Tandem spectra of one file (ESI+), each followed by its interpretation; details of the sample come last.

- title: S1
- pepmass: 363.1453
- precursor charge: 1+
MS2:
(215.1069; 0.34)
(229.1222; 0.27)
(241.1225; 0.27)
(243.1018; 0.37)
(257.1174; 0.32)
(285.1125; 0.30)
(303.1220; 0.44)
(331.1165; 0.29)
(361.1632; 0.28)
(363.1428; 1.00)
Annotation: The ion is C19H23O7+. Confidence 1.00. Elutes at 423 s.
Peak formulas, by exact mass: 215.1069 C14H15O2+ (loss of C5H8O5); 229.1222 C15H17O2+ (loss of C4H6O5); 241.1225 C16H17O2+ (loss of C3H6O5); 243.1018 C15H15O3+ (loss of C4H8O4); 257.1174 C16H17O3+ (loss of C3H6O4); 285.1125 C17H17O4+ (loss of C2H6O3); 303.1220 C17H19O5+ (loss of C2H4O2); 363.1428 C19H23O7+ (precursor)

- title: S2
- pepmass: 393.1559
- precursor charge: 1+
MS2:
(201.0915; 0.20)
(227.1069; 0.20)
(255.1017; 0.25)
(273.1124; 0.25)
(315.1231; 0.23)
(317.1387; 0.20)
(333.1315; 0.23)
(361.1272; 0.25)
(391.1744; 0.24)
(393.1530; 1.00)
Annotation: The ion is C20H25O8+. Confidence 0.96. Elutes at 424 s.
Peak formulas, by exact mass: 201.0915 C13H13O2+ (loss of C7H12O6); 227.1069 C15H15O2+ (loss of C5H10O6); 255.1017 C16H15O3+ (loss of C4H10O5); 273.1124 C16H17O4+ (loss of C4H8O4); 315.1231 C18H19O5+ (loss of C2H6O3); 317.1387 C18H21O5+ (loss of C2H4O3); 361.1272 C19H21O7+ (loss of CH4O); 393.1530 C20H25O8+ (precursor)

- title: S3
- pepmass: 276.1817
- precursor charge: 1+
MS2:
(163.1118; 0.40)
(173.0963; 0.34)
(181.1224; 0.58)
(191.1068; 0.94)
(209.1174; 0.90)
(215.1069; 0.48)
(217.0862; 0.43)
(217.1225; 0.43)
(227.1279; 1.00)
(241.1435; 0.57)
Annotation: Likely formula C13H22O5 ([M+NH4]+, ion C13H26NO5+). Confidence 1.00. Elutes at 424 s.
Peak formulas, by exact mass: 163.1118 C11H15O+ (loss of C2H11NO4); 173.0963 C12H13O+ (loss of CH13NO4); 181.1224 C11H17O2+ (loss of C2H9NO3); 191.1068 C12H15O2+ (loss of CH11NO3); 209.1174 C12H17O3+ (loss of CH9NO2); 227.1279 C12H19O4+ (loss of CH7NO); 241.1435 C13H21O4+ (loss of H2O + NH3)

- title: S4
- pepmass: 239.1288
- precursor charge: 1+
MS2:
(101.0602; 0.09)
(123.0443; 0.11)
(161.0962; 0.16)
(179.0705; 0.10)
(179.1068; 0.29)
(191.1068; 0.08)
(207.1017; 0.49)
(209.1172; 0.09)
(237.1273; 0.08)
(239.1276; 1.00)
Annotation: Likely formula C13H18O4 ([M+H]+, ion C13H19O4+). Confidence 0.95. Elutes at 425 s.
Peak formulas, by exact mass: 101.0602 C5H9O2+ (loss of C8H10O2); 123.0443 C7H7O2+ (loss of C6H12O2); 161.0962 C11H13O+ (loss of C2H6O3); 179.0705 C10H11O3+ (loss of C3H8O); 179.1068 C11H15O2+ (loss of C2H4O2); 191.1068 C12H15O2+ (loss of CH4O2); 207.1017 C12H15O3+ (loss of CH4O); 209.1172 C12H17O3+ (loss of CH2O); 239.1276 C13H19O4+ (precursor)

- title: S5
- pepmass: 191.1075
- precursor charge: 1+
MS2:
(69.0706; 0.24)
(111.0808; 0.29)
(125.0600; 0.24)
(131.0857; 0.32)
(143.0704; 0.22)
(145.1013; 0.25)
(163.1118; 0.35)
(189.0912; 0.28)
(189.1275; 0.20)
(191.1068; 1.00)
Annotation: The ion is C12H15O2+. Confidence 1.00. Elutes at 425 s.
Peak formulas, by exact mass: 69.0706 C5H9+ (loss of C7H6O2); 111.0808 C7H11O+ (loss of C5H4O); 125.0600 C7H9O2+ (loss of C5H6); 131.0857 C10H11+ (loss of C2H4O2); 145.1013 C11H13+ (loss of CH2O2); 163.1118 C11H15O+ (loss of CO); 191.1068 C12H15O2+ (precursor)

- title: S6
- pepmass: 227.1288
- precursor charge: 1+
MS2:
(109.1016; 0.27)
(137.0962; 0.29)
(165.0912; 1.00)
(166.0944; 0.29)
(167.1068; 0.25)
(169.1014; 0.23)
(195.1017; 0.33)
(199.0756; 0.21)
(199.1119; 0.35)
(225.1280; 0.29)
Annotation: The ion is C12H19O4+. Possibly formed in the source. Confidence 0.99. Elutes at 426 s.
Peak formulas, by exact mass: 109.1016 C8H13+ (loss of C4H6O4); 137.0962 C9H13O+ (loss of C3H6O3); 165.0912 C10H13O2+ (loss of C2H6O2); 167.1068 C10H15O2+ (loss of C2H4O2); 195.1017 C11H15O3+ (loss of CH4O)

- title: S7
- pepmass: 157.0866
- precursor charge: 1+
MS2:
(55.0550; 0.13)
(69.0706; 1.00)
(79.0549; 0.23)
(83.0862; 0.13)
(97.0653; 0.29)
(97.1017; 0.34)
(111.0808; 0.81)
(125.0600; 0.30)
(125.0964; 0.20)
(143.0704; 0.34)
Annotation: The ion is C8H13O3+. Possibly formed in the source. Confidence 1.00. Elutes at 426 s.
Peak formulas, by exact mass: 55.0550 C4H7+ (loss of C4H6O3); 69.0706 C5H9+ (loss of C3H4O3); 79.0549 C6H7+ (loss of C2H6O3); 83.0862 C6H11+ (loss of C2H2O3); 97.0653 C6H9O+ (loss of C2H4O2); 111.0808 C7H11O+ (loss of CH2O2); 125.0600 C7H9O2+ (loss of CH4O); 143.0704 C7H11O3+ (loss of CH2)

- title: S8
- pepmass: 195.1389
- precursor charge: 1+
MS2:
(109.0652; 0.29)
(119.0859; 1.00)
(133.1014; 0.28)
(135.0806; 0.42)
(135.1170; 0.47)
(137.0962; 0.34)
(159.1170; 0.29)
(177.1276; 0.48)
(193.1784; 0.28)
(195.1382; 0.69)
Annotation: The ion is C12H19O2+. Confidence 1.00. Elutes at 427 s.
Peak formulas, by exact mass: 109.0652 C7H9O+ (loss of C5H10O); 119.0859 C9H11+ (loss of C3H8O2); 133.1014 C10H13+ (loss of C2H6O2); 135.0806 C9H11O+ (loss of C3H8O); 135.1170 C10H15+ (loss of C2H4O2); 137.0962 C9H13O+ (loss of C3H6O); 159.1170 C12H15+ (loss of 2 H2O); 177.1276 C12H17O+ (loss of H2O); 195.1382 C12H19O2+ (precursor)

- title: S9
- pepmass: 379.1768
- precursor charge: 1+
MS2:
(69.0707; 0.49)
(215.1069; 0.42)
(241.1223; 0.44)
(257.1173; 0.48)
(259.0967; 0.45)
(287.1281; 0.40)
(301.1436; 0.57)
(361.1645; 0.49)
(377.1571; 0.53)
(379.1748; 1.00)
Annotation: Likely formula C20H26O7 ([M+H]+, ion C20H27O7+). Confidence 0.97. Elutes at 427 s.
Peak formulas, by exact mass: 69.0707 C5H9+; 215.1069 C14H15O2+ (loss of C6H12O5); 241.1223 C16H17O2+ (loss of C4H10O5); 257.1173 C16H17O3+ (loss of C4H10O4); 259.0967 C15H15O4+ (loss of C5H12O3); 287.1281 C17H19O4+ (loss of C3H8O3); 301.1436 C18H21O4+ (loss of C2H6O3); 361.1645 C20H25O6+ (loss of H2O); 379.1748 C20H27O7+ (precursor)

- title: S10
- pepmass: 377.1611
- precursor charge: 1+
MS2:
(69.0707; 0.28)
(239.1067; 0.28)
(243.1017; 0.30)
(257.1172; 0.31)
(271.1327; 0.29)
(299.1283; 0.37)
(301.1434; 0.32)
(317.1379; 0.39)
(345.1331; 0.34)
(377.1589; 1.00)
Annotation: The ion is C20H25O7+. Confidence 1.00. Elutes at 427 s.
Peak formulas, by exact mass: 69.0707 C5H9+; 239.1067 C16H15O2+ (loss of C4H10O5); 243.1017 C15H15O3+ (loss of C5H10O4); 257.1172 C16H17O3+ (loss of C4H8O4); 271.1327 C17H19O3+ (loss of C3H6O4); 299.1283 C18H19O4+ (loss of C2H6O3); 301.1434 C18H21O4+ (loss of C2H4O3); 317.1379 C18H21O5+ (loss of C2H4O2); 345.1331 C19H21O6+ (loss of CH4O); 377.1589 C20H25O7+ (precursor)

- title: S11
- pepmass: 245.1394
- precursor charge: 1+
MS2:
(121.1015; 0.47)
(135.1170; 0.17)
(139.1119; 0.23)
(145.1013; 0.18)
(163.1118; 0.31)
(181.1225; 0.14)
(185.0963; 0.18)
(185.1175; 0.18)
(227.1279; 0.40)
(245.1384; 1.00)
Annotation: Ion formula probably C12H21O5+. Possibly formed in the source. Confidence 0.89. Elutes at 428 s.
Peak formulas, by exact mass: 121.1015 C9H13+ (loss of C3H8O5); 135.1170 C10H15+ (loss of C2H6O5); 139.1119 C9H15O+ (loss of C3H6O4); 145.1013 C11H13+ (loss of CH8O5); 163.1118 C11H15O+ (loss of CH6O4); 181.1225 C11H17O2+ (loss of CH2O2 + H2O); 185.1175 C10H17O3+ (loss of C2H4O2); 227.1279 C12H19O4+ (loss of H2O); 245.1384 C12H21O5+ (precursor)

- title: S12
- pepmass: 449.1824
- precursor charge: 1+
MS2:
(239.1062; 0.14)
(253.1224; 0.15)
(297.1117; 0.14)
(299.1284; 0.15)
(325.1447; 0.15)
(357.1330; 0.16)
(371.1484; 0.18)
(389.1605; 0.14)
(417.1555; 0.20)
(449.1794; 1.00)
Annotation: The ion is C23H29O9+. Confidence 0.93. Elutes at 429 s.
Peak formulas, by exact mass: 239.1062 C16H15O2+; 253.1224 C17H17O2+ (loss of C6H12O7); 297.1117 C18H17O4+ (loss of C5H12O5); 299.1284 C18H19O4+ (loss of C5H10O5); 325.1447 C20H21O4+ (loss of C3H8O5); 357.1330 C20H21O6+ (loss of C3H8O3); 371.1484 C21H23O6+ (loss of C2H6O3); 389.1605 C21H25O7+ (loss of C2H4O2); 417.1555 C22H25O8+ (loss of CH4O); 449.1794 C23H29O9+ (precursor)

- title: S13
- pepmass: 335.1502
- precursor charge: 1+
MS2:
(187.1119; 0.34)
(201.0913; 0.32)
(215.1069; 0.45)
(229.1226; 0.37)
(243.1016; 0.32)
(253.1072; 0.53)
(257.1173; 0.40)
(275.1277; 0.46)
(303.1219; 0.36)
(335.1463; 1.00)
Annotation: Unassigned. Elutes at 429 s.

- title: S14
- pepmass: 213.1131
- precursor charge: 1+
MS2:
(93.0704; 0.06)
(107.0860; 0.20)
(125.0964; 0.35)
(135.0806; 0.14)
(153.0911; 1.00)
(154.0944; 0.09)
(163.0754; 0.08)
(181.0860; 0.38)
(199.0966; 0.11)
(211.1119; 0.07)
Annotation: The ion is C11H17O4+. Possibly formed in the source. Confidence 1.00. Elutes at 430 s.
Peak formulas, by exact mass: 93.0704 C7H9+ (loss of C4H8O4); 107.0860 C8H11+ (loss of C3H6O4); 125.0964 C8H13O+ (loss of C3H4O3); 135.0806 C9H11O+ (loss of C2H6O3); 153.0911 C9H13O2+ (loss of C2H4O2); 163.0754 C10H11O2+ (loss of CH6O2); 181.0860 C10H13O3+ (loss of CH4O); 199.0966 C10H15O4+ (loss of CH2)

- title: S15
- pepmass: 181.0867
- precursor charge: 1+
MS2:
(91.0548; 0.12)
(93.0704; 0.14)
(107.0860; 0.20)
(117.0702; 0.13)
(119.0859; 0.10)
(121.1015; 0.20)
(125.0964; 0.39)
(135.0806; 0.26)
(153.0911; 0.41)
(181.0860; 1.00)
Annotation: The ion is C10H13O3+. Confidence 1.00. Elutes at 430 s.
Peak formulas, by exact mass: 91.0548 C7H7+ (loss of C3H6O3); 93.0704 C7H9+ (loss of C3H4O3); 107.0860 C8H11+ (loss of C2H2O3); 117.0702 C9H9+ (loss of CH2O2 + H2O); 119.0859 C9H11+ (loss of CH2O3); 125.0964 C8H13O+ (loss of C2O2); 135.0806 C9H11O+ (loss of CH2O2); 153.0911 C9H13O2+ (loss of CO); 181.0860 C10H13O3+ (precursor)

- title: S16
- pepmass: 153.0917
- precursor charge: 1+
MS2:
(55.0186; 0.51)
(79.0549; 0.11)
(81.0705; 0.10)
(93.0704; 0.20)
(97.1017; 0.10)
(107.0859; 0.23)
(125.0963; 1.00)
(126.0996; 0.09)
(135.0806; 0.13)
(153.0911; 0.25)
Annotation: The ion is C9H13O2+. Confidence 1.00. Co-elutes with S14, which gives this ion as a fragment: possibly formed in the source. Elutes at 430 s.
Peak formulas, by exact mass: 55.0186 C3H3O+ (loss of C6H10O); 79.0549 C6H7+ (loss of C3H6O2); 81.0705 C6H9+ (loss of C3H4O2); 93.0704 C7H9+ (loss of C2H4O2); 97.1017 C7H13+ (loss of C2O2); 107.0859 C8H11+ (loss of CH2O2); 125.0963 C8H13O+ (loss of CO); 135.0806 C9H11O+ (loss of H2O); 153.0911 C9H13O2+ (precursor)

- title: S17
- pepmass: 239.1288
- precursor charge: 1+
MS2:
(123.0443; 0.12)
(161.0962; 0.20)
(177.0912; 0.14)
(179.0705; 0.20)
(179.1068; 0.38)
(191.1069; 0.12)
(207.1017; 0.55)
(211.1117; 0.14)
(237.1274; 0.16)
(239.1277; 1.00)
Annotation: Likely formula C13H18O4 ([M+H]+, ion C13H19O4+). Confidence 0.95. Elutes at 430 s.
Peak formulas, by exact mass: 123.0443 C7H7O2+ (loss of C6H12O2); 161.0962 C11H13O+ (loss of C2H6O3); 177.0912 C11H13O2+ (loss of C2H6O2); 179.0705 C10H11O3+ (loss of C3H8O); 179.1068 C11H15O2+ (loss of C2H4O2); 191.1069 C12H15O2+ (loss of CH4O2); 207.1017 C12H15O3+ (loss of CH4O); 239.1277 C13H19O4+ (precursor)

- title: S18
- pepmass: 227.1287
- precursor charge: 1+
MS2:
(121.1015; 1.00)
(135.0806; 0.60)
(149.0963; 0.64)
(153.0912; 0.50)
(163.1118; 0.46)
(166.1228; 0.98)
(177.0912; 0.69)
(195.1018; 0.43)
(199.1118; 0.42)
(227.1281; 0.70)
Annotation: Likely formula C12H18O4 ([M+H]+, ion C12H19O4+). Confidence 0.97. Elutes at 431 s.
Peak formulas, by exact mass: 121.1015 C9H13+ (loss of C3H6O4); 135.0806 C9H11O+ (loss of C3H8O3); 149.0963 C10H13O+ (loss of C2H6O3); 153.0912 C9H13O2+ (loss of C3H6O2); 163.1118 C11H15O+ (loss of CH2O2 + H2O); 177.0912 C11H13O2+ (loss of CH6O2); 195.1018 C11H15O3+ (loss of CH4O); 227.1281 C12H19O4+ (precursor)

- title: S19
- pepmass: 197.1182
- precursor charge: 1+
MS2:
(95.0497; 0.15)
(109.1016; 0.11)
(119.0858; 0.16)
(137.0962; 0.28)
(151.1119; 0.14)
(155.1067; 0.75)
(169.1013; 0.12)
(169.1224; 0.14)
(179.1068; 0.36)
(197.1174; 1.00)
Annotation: The ion is C11H17O3+. Confidence 1.00. Elutes at 433 s.
Peak formulas, by exact mass: 95.0497 C6H7O+ (loss of C5H10O2); 109.1016 C8H13+ (loss of C3H4O3); 119.0858 C9H11+ (loss of C2H6O3); 137.0962 C9H13O+ (loss of C2H4O2); 151.1119 C10H15O+ (loss of CH2O2); 155.1067 C9H15O2+ (loss of C2H2O); 169.1224 C10H17O2+ (loss of CO); 179.1068 C11H15O2+ (loss of H2O); 197.1174 C11H17O3+ (precursor)

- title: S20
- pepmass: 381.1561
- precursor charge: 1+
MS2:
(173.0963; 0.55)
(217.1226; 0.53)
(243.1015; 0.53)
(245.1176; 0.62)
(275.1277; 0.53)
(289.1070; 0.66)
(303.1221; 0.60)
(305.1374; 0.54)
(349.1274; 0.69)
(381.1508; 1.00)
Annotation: No confident match or formula. Elutes at 433 s.

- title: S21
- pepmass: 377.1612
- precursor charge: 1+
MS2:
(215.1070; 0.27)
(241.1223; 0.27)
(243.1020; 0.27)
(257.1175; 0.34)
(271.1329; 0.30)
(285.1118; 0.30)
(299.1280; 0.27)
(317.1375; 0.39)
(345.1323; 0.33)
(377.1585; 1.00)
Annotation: The ion is C20H25O7+. Confidence 0.99. Elutes at 433 s.
Peak formulas, by exact mass: 215.1070 C14H15O2+ (loss of C6H10O5); 241.1223 C16H17O2+ (loss of C4H8O5); 243.1020 C15H15O3+ (loss of C5H10O4); 257.1175 C16H17O3+ (loss of C4H8O4); 271.1329 C17H19O3+ (loss of C3H6O4); 285.1118 C17H17O4+ (loss of C3H8O3); 299.1280 C18H19O4+ (loss of C2H6O3); 317.1375 C18H21O5+ (loss of C2H4O2); 345.1323 C19H21O6+ (loss of CH4O); 377.1585 C20H25O7+ (precursor)

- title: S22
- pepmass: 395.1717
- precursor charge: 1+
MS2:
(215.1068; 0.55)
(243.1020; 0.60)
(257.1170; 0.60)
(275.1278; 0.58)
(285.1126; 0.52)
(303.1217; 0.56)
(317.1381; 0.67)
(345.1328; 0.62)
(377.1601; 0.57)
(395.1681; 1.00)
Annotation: No confident match or formula. Elutes at 434 s.

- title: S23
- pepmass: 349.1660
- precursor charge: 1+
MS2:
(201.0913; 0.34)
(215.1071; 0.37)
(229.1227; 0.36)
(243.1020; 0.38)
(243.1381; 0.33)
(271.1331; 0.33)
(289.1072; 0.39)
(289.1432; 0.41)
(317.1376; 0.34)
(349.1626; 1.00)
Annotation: No confident match or formula. Elutes at 434 s.

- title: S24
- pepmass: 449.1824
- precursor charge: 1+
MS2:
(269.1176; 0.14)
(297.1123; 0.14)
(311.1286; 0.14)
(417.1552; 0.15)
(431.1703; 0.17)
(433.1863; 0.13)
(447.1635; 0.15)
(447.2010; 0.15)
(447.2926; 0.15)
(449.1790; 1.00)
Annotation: The ion is C23H29O9+. Confidence 0.97. Elutes at 435 s.
Peak formulas, by exact mass: 269.1176 C17H17O3+ (loss of C6H12O6); 297.1123 C18H17O4+ (loss of C5H12O5); 311.1286 C19H19O4+ (loss of C4H10O5); 417.1552 C22H25O8+ (loss of CH4O); 431.1703 C23H27O8+ (loss of H2O); 449.1790 C23H29O9+ (precursor)

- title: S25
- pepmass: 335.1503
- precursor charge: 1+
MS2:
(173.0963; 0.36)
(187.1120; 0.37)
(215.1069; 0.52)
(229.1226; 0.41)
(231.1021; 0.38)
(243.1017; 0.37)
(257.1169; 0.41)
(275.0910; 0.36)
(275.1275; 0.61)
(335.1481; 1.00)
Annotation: The ion is C18H23O6+. Confidence 1.00. Elutes at 435 s.
Peak formulas, by exact mass: 173.0963 C12H13O+ (loss of C6H10O5); 187.1120 C13H15O+ (loss of C5H8O5); 215.1069 C14H15O2+ (loss of C4H8O4); 229.1226 C15H17O2+ (loss of C3H6O4); 231.1021 C14H15O3+ (loss of C4H8O3); 243.1017 C15H15O3+ (loss of C3H8O3); 257.1169 C16H17O3+ (loss of C2H6O3); 275.0910 C15H15O5+ (loss of C3H8O); 275.1275 C16H19O4+ (loss of C2H4O2); 335.1481 C18H23O6+ (precursor)

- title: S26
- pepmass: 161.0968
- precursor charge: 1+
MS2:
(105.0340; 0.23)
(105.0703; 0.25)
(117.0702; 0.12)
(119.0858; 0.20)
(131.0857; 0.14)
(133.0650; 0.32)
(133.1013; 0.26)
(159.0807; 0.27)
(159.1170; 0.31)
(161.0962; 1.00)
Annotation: The ion is C11H13O+. Confidence 1.00. Elutes at 437 s.
Peak formulas, by exact mass: 105.0340 C7H5O+ (loss of C4H8); 105.0703 C8H9+ (loss of C3H4O); 117.0702 C9H9+ (loss of C2H4O); 119.0858 C9H11+ (loss of C2H2O); 131.0857 C10H11+ (loss of CH2O); 133.0650 C9H9O+ (loss of C2H4); 133.1013 C10H13+ (loss of CO); 161.0962 C11H13O+ (precursor)

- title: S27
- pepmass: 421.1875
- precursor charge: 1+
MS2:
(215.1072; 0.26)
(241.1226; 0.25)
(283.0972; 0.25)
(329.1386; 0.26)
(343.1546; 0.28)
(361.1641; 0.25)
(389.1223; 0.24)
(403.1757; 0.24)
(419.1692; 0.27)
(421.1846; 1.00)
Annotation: Likely formula C22H28O8 ([M+H]+, ion C22H29O8+). Confidence 0.91. Elutes at 437 s.
Peak formulas, by exact mass: 215.1072 C14H15O2+; 241.1226 C16H17O2+ (loss of C6H12O6); 329.1386 C19H21O5+ (loss of C3H8O3); 343.1546 C20H23O5+ (loss of C2H6O3); 361.1641 C20H25O6+ (loss of C2H4O2); 403.1757 C22H27O7+ (loss of H2O); 421.1846 C22H29O8+ (precursor)

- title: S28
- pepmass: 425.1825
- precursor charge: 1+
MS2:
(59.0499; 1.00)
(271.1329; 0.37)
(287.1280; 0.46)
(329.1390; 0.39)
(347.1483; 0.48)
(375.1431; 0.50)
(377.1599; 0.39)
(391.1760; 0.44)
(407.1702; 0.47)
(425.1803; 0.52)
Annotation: Likely formula C21H28O9 ([M+H]+, ion C21H29O9+). Confidence 0.97. Elutes at 438 s.
Peak formulas, by exact mass: 59.0499 C3H7O+; 271.1329 C17H19O3+ (loss of C4H10O6); 287.1280 C17H19O4+ (loss of C4H10O5); 329.1390 C19H21O5+ (loss of C2H8O4); 347.1483 C19H23O6+ (loss of C2H6O3); 375.1431 C20H23O7+ (loss of CH6O2); 377.1599 C20H25O7+ (loss of CH4O2); 407.1702 C21H27O8+ (loss of H2O); 425.1803 C21H29O9+ (precursor)

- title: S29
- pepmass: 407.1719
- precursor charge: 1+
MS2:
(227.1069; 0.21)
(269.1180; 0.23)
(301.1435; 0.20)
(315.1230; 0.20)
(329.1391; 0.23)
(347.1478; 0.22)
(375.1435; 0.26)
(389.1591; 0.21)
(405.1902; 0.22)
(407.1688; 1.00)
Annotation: The ion is C21H27O8+. Possibly formed in the source. Confidence 1.00. Elutes at 438 s.
Peak formulas, by exact mass: 227.1069 C15H15O2+ (loss of C6H12O6); 269.1180 C17H17O3+ (loss of C4H10O5); 301.1435 C18H21O4+ (loss of C3H6O4); 315.1230 C18H19O5+ (loss of C3H8O3); 329.1391 C19H21O5+ (loss of C2H6O3); 347.1478 C19H23O6+ (loss of C2H4O2); 375.1435 C20H23O7+ (loss of CH4O); 389.1591 C21H25O7+ (loss of H2O); 407.1688 C21H27O8+ (precursor)

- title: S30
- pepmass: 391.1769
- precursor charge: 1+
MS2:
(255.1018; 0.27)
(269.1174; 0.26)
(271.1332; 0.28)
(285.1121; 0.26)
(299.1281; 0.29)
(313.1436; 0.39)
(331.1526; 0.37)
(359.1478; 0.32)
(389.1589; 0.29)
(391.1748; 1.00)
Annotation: Likely formula C21H26O7 ([M+H]+, ion C21H27O7+). Confidence 1.00. Elutes at 438 s.
Ranked candidates for C21H26O7 [M+H]+: Salvinorin B, COC(=O)C1CC(O)C(=O)C2C1(C)CCC1C(=O)OC(c3ccoc3)CC12C: 0.22; COC(=O)C1=CCCC2C13CCC(C)C21CC(C2=CC(OC)OC2=O)OC1O3: 0.08; COC(=O)C1=CCCC2C13CCC(C)C21CC(C2=CC(=O)OC2OC)OC1O3: 0.04; none of these: 0.66
Peak formulas, by exact mass: 255.1018 C16H15O3+ (loss of C5H12O4); 269.1174 C17H17O3+ (loss of C4H10O4); 271.1332 C17H19O3+ (loss of C4H8O4); 285.1121 C17H17O4+ (loss of C4H10O3); 299.1281 C18H19O4+ (loss of C3H8O3); 313.1436 C19H21O4+ (loss of C2H6O3); 359.1478 C20H23O6+ (loss of CH4O); 391.1748 C21H27O7+ (precursor)

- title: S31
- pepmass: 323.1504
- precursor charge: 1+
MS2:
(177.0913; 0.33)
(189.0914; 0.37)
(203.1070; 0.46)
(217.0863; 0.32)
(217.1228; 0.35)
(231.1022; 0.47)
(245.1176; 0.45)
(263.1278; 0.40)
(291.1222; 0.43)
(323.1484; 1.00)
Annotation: Likely formula C17H22O6 ([M+H]+, ion C17H23O6+). Confidence 0.92. Elutes at 439 s.
Peak formulas, by exact mass: 177.0913 C11H13O2+ (loss of C6H10O4); 189.0914 C12H13O2+ (loss of C5H10O4); 203.1070 C13H15O2+ (loss of C4H8O4); 217.0863 C13H13O3+ (loss of C4H10O3); 217.1228 C14H17O2+ (loss of C3H6O4); 231.1022 C14H15O3+ (loss of C3H8O3); 245.1176 C15H17O3+ (loss of C2H6O3); 263.1278 C15H19O4+ (loss of C2H4O2); 291.1222 C16H19O5+ (loss of CH4O); 323.1484 C17H23O6+ (precursor)

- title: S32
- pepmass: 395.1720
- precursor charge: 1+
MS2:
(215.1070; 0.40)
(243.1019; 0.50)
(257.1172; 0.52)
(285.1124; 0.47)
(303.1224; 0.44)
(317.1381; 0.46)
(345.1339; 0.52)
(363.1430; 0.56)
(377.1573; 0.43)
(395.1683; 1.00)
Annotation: Likely formula C20H26O8 ([M+H]+, ion C20H27O8+). Confidence 0.93. Elutes at 440 s.
Peak formulas, by exact mass: 215.1070 C14H15O2+ (loss of C6H12O6); 243.1019 C15H15O3+ (loss of C5H12O5); 257.1172 C16H17O3+ (loss of C4H10O5); 285.1124 C17H17O4+ (loss of C3H10O4); 303.1224 C17H19O5+ (loss of C3H8O3); 317.1381 C18H21O5+ (loss of C2H6O3); 345.1339 C19H21O6+ (loss of CH6O2); 363.1430 C19H23O7+ (loss of CH4O); 395.1683 C20H27O8+ (precursor)

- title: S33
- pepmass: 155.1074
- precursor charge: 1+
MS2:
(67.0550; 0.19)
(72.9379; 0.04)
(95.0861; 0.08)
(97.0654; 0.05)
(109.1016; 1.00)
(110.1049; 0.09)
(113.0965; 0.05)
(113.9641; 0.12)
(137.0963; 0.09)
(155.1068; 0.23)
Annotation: The ion is C9H15O2+. Confidence 1.00. Elutes at 440 s.
Peak formulas, by exact mass: 67.0550 C5H7+ (loss of C4H8O2); 95.0861 C7H11+ (loss of C2H4O2); 97.0654 C6H9O+ (loss of C3H6O); 109.1016 C8H13+ (loss of CH2O2); 113.0965 C7H13O+ (loss of C2H2O); 137.0963 C9H13O+ (loss of H2O); 155.1068 C9H15O2+ (precursor)

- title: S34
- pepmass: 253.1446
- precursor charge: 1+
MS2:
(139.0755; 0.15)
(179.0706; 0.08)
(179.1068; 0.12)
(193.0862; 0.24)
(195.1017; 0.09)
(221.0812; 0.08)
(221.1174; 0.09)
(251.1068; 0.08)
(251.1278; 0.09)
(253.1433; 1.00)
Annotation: Likely formula C14H20O4 ([M+H]+, ion C14H21O4+). Confidence 0.92. Elutes at 440 s.
Peak formulas, by exact mass: 139.0755 C8H11O2+ (loss of C6H10O2); 179.0706 C10H11O3+ (loss of C4H10O); 179.1068 C11H15O2+ (loss of C3H6O2); 193.0862 C11H13O3+ (loss of C3H8O); 195.1017 C11H15O3+ (loss of C3H6O); 221.1174 C13H17O3+ (loss of CH4O); 253.1433 C14H21O4+ (precursor)

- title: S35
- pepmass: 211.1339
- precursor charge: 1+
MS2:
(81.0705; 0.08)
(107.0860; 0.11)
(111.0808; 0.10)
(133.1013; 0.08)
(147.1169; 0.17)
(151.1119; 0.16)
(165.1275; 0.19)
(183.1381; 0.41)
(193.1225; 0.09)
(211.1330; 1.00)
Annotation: The ion is C12H19O3+. Confidence 1.00. Elutes at 441 s.
Peak formulas, by exact mass: 81.0705 C6H9+ (loss of C6H10O3); 107.0860 C8H11+ (loss of C4H8O3); 111.0808 C7H11O+ (loss of C5H8O2); 133.1013 C10H13+ (loss of C2H6O3); 147.1169 C11H15+ (loss of CH2O2 + H2O); 151.1119 C10H15O+ (loss of C2H4O2); 165.1275 C11H17O+ (loss of CH2O2); 183.1381 C11H19O2+ (loss of CO); 193.1225 C12H17O2+ (loss of H2O); 211.1330 C12H19O3+ (precursor)

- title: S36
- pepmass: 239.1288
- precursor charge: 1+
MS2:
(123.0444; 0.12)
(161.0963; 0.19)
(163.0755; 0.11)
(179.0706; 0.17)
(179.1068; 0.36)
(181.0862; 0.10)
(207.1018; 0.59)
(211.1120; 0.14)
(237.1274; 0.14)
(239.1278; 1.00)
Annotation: Likely formula C13H18O4 ([M+H]+, ion C13H19O4+). Confidence 0.95. Elutes at 441 s.
Peak formulas, by exact mass: 123.0444 C7H7O2+ (loss of C6H12O2); 161.0963 C11H13O+ (loss of C2H6O3); 163.0755 C10H11O2+ (loss of C3H8O2); 179.0706 C10H11O3+ (loss of C3H8O); 179.1068 C11H15O2+ (loss of C2H4O2); 181.0862 C10H13O3+ (loss of C3H6O); 207.1018 C12H15O3+ (loss of CH4O); 239.1278 C13H19O4+ (precursor)

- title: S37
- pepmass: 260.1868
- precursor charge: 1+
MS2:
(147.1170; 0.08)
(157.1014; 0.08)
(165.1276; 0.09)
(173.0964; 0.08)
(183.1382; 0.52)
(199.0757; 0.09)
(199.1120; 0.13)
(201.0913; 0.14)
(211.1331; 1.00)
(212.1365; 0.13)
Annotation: Likely formula C13H22O4 ([M+NH4]+, ion C13H26NO4+). Confidence 0.99. Elutes at 442 s.
Peak formulas, by exact mass: 147.1170 C11H15+ (loss of C2H11NO4); 157.1014 C12H13+ (loss of CH13NO4); 165.1276 C11H17O+ (loss of C2H9NO3); 183.1382 C11H19O2+ (loss of C2H7NO2); 211.1331 C12H19O3+ (loss of CH7NO)

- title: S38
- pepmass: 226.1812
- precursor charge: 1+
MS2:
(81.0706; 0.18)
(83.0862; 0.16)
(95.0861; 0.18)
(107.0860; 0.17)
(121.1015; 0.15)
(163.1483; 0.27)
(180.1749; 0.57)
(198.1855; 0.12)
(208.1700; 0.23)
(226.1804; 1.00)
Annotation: The ion is C13H24NO2+. Confidence 1.00. Elutes at 442 s.
Peak formulas, by exact mass: 81.0706 C6H9+ (loss of C7H15NO2); 83.0862 C6H11+ (loss of C7H13NO2); 95.0861 C7H11+ (loss of C6H13NO2); 107.0860 C8H11+ (loss of C5H13NO2); 121.1015 C9H13+ (loss of C4H11NO2); 163.1483 C12H19+ (loss of CH5NO2); 180.1749 C12H22N+ (loss of CH2O2); 198.1855 C12H24NO+ (loss of CO); 208.1700 C13H22NO+ (loss of H2O); 226.1804 C13H24NO2+ (precursor)

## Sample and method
Listed for the study as a whole: Synechococcus, environmental samples
Instrument: Q Exactive HF-X
Preparation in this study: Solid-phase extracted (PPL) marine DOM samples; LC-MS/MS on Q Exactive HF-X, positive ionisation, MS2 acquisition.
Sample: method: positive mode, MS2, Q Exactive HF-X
Title: DOM Interlab-LCMS 2021 - lab 18
Tags: DOM, Interlab LCMS
Accession: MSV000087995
